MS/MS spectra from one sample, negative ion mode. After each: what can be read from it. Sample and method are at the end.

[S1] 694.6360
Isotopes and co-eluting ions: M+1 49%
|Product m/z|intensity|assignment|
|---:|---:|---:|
|648.630|100|C42H82NO3- loss of CH2O2|
|392.391|12||
|301.215|12||
|110.933|7||
|618.625|5||
|263.238|5|C18H31O-|
|207.213|5||
Ion formula C43H84NO5-; adduct and structure open. Class: Sphingolipids. Confidence 1.00. It comes off at 15.0 min. Collision energy 25.

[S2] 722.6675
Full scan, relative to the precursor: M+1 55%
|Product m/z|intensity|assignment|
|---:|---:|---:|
|676.661|100|C44H86NO3- loss of CH2O2|
|279.233|22|C18H31O2-|
|420.422|13||
|301.201|7||
|301.237|7|C17H33O4-|
|303.233|5|C20H31O2-|
|646.646|4||
|628.638|4||
Ion formula C45H88NO5-; adduct and structure open. Class: Sphingolipids. Confidence 0.99. It comes off at 15.0 min. Collision energy 25.

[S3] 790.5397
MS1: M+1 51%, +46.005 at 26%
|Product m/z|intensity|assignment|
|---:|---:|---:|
|327.233|100|C22H31O2-|
|283.264|65|C18H35O2-|
|301.234|61||
|790.538|53|C45H77NO8P- (precursor)|
|480.311|23|C30H42NO4-|
|283.236|19||
|229.196|15|C17H25-|
|457.829|12||
|379.833|12||
C45H77NO8P-; most likely C45H78NO8P as [M-H]-. No structure assigned. Class: Glycerophospholipids. Confidence 0.95. It comes off at 15.0 min. Collision energy 25.

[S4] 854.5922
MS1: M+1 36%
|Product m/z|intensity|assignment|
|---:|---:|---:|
|303.233|100|C20H31O2-|
|794.570|67|C45H81NO8P- loss of C2H4O2|
|283.264|36|C18H35O2-|
|301.229|16||
|508.339|12||
|838.979|9||
|757.724|6||
|156.865|6||
|348.303|5||
|76.943|5||
Level 3: PC 18:0_20:4 | C46H84NO8P | [M+HCOO]-. Double-bond positions are not determined. It comes off at 15.0 min. Collision energy 25.

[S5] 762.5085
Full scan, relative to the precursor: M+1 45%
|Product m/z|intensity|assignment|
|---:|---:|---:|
|327.232|100|C22H31O2-|
|255.233|85|C16H31O2-|
|762.510|40|C43H73NO8P- (precursor)|
|283.244|39|C21H31-|
|140.012|16|C2H7NO4P-|
|452.279|15|C21H43NO7P-|
|327.945|10||
|229.766|10||
|110.926|9||
|359.718|9||
Fragments are those of a phosphatidylethanolamine. Mass fits PE 16:0_22:6, C43H74NO8P, as [M-H]-. It comes off at 15.1 min. Collision energy 25.

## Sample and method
Organism: Mus musculus
Instrument: Thermo Q Exactive Plus Orbitrap
Run details: genotype: wild type; method: negative mode, reversed phase C18; material: liver; treatment: 24 h fasting then N-acetylcysteine; time: 3 h NAC; chromatography: Reversed phase; ACQUITY UPLC CSH C18 (100 x 2.1mm,1.7um)
Data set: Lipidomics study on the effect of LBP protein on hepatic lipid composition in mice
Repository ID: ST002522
